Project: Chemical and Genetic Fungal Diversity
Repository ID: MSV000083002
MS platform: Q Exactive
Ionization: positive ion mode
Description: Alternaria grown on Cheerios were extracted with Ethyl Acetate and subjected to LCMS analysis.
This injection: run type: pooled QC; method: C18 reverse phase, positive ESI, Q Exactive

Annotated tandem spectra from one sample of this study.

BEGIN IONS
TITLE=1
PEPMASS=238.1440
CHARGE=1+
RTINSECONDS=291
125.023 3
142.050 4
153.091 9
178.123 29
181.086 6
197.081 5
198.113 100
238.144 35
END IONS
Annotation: Ion formula C13H20NO3+; adduct and structure open. (p = 1.00).
Assigned peaks: m/z 238.144 C13H20NO3+ (precursor) | m/z 198.113 C10H16NO3+ | m/z 181.086 C10H13O3+ | m/z 178.123 C11H16NO+ | m/z 153.091 C9H13O2+

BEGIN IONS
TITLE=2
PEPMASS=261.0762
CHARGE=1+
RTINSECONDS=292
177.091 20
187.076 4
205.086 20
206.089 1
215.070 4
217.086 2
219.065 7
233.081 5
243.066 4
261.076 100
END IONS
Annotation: Ion formula C14H13O5+; adduct and structure open. (p = 0.99).
Assigned peaks: m/z 261.076 C14H13O5+ (precursor) | m/z 243.066 C14H11O4+ | m/z 233.081 C13H13O4+ | m/z 219.065 C12H11O4+ | m/z 217.086 C13H13O3+ | m/z 215.070 C13H11O3+ | m/z 205.086 C12H13O3+ | m/z 187.076 C12H11O2+ | m/z 177.091 C11H13O2+

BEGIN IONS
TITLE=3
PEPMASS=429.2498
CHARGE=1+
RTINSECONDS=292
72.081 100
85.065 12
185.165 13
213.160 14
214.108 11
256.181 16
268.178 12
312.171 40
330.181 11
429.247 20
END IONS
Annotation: Ion formula C23H33N4O4+; adduct and structure open. (p = 0.93).
Assigned peaks: m/z 429.247 C23H33N4O4+ (precursor) | m/z 330.181 C18H24N3O3+ | m/z 312.171 C18H22N3O2+ | m/z 268.178 C14H24N2O3+• | m/z 256.181 C16H22N3+ | m/z 214.108 C10H16NO4+ | m/z 213.160 C11H21N2O2+ | m/z 185.165 C10H21N2O+ | m/z 85.065 C5H9O+ | m/z 72.081 C4H10N+

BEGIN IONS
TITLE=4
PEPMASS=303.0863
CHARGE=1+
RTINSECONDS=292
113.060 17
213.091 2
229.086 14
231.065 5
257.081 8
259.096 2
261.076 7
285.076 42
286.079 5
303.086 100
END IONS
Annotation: Ion formula C16H15O6+; adduct and structure open. (p = 1.00).
Assigned peaks: m/z 303.086 C16H15O6+ (precursor) | m/z 285.076 C16H13O5+ | m/z 261.076 C14H13O5+ | m/z 259.096 C15H15O4+ | m/z 257.081 C15H13O4+ | m/z 231.065 C13H11O4+ | m/z 229.086 C14H13O3+ | m/z 213.091 C14H13O2+ | m/z 113.060 C6H9O2+

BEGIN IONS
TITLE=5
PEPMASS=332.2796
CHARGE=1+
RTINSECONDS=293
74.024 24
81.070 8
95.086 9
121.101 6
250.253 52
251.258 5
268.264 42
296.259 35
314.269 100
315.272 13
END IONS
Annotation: Ion C18H38NO4+, likely [M+H]+ of C18H37NO4; structure open. Likely class: Fatty Acyls. (p = 1.00).
Possible structures for C18H37NO4 [M+H]+ (probability): Simplifungin, CCCCCCC(O)CCCCCCCCC(O)C(N)C(=O)O, p=0.10 | CCCCCCCCCCCCCC(O)CC(O)C(N)C(=O)O (in silico), p=0.03 | none of these, p=0.87
Assigned peaks: m/z 314.269 C18H36NO3+ | m/z 296.259 C18H34NO2+ | m/z 268.264 C17H34NO+ | m/z 250.253 C17H32N+ | m/z 121.101 C9H13+ | m/z 95.086 C7H11+ | m/z 81.070 C6H9+ | m/z 74.024 C2H4NO2+
